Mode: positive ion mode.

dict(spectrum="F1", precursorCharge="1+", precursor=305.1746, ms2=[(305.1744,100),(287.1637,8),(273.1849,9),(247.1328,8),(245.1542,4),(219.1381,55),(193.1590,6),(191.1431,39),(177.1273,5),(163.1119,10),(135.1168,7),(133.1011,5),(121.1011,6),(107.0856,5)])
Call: The ion is C18H25O4+. Confidence 1.00. RT = 1122 s.
Peaks: 305.1744 = C18H25O4+ (precursor); 287.1637 = C18H23O3+; 247.1328 = C15H19O3+; 245.1542 = C16H21O2+; 219.1381 = C14H19O2+; 193.1590 = C13H21O+; 191.1431 = C13H19O+; 177.1273 = C12H17O+; 163.1119 = C11H15O+; 135.1168 = C10H15+; 133.1011 = C10H13+; 107.0856 = C8H11+

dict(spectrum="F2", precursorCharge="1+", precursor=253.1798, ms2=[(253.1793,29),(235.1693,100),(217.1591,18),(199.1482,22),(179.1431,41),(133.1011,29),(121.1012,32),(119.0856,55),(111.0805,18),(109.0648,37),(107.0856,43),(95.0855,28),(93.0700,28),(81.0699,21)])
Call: The ion is C15H25O3+. Confidence 1.00. RT = 1125 s.
Peaks: 253.1793 = C15H25O3+ (precursor); 235.1693 = C15H23O2+; 217.1591 = C15H21O+; 199.1482 = C15H19+; 179.1431 = C12H19O+; 133.1011 = C10H13+; 119.0856 = C9H11+; 111.0805 = C7H11O+; 109.0648 = C7H9O+; 107.0856 = C8H11+; 95.0855 = C7H11+; 93.0700 = C7H9+; 81.0699 = C6H9+

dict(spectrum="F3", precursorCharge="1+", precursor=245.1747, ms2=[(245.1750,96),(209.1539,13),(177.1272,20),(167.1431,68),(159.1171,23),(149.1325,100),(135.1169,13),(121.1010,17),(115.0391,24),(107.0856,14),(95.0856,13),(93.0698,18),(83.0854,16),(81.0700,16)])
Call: Likely formula C13H24O4 ([M+H]+, ion C13H25O4+). Confidence 0.96. RT = 1126 s.
Peaks: 245.1750 = C13H25O4+ (precursor); 209.1539 = C13H21O2+; 177.1272 = C12H17O+; 167.1431 = C11H19O+; 159.1171 = C12H15+; 149.1325 = C11H17+; 135.1169 = C10H15+; 115.0391 = C5H7O3+; 107.0856 = C8H11+; 95.0856 = C7H11+; 93.0698 = C7H9+; 83.0854 = C6H11+; 81.0700 = C6H9+
Chance of each structure for C13H24O4 [M+H]+: 8% 12-methoxy-12-oxododecanoic acid, COC(=O)CCCCCCCCCCC(=O)O; 3% Brassylic acid, O=C(O)CCCCCCCCCCCC(=O)O; 89% something else

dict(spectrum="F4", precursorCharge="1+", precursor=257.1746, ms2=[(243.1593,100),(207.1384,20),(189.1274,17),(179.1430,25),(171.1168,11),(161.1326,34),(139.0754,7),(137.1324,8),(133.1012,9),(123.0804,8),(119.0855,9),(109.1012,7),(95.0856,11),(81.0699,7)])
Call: The ion is C14H25O4+. Confidence 1.00. RT = 1132 s.
Peaks: 243.1593 = C13H23O4+; 207.1384 = C13H19O2+; 189.1274 = C13H17O+; 179.1430 = C12H19O+; 171.1168 = C13H15+; 161.1326 = C12H17+; 139.0754 = C8H11O2+; 137.1324 = C10H17+; 133.1012 = C10H13+; 123.0804 = C8H11O+; 119.0855 = C9H11+; 109.1012 = C8H13+; 95.0856 = C7H11+; 81.0699 = C6H9+

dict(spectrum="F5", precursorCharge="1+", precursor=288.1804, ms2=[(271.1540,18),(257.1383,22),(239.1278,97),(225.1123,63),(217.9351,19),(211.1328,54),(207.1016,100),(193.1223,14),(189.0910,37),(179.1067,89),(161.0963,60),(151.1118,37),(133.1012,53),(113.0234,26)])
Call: The ion is C14H26NO5+. Confidence 1.00. RT = 1135 s.
Peaks: 271.1540 = C14H23O5+; 257.1383 = C13H21O5+; 239.1278 = C13H19O4+; 225.1123 = C12H17O4+; 211.1328 = C12H19O3+; 207.1016 = C12H15O3+; 193.1223 = C12H17O2+; 189.0910 = C12H13O2+; 179.1067 = C11H15O2+; 161.0963 = C11H13O+; 151.1118 = C10H15O+; 133.1012 = C10H13+; 113.0234 = C5H5O3+

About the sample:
Source given for the study: environmental samples
This injection: material: algae extract; extract: PPL solid-phase extraction; method: laboratory 24
Dataset: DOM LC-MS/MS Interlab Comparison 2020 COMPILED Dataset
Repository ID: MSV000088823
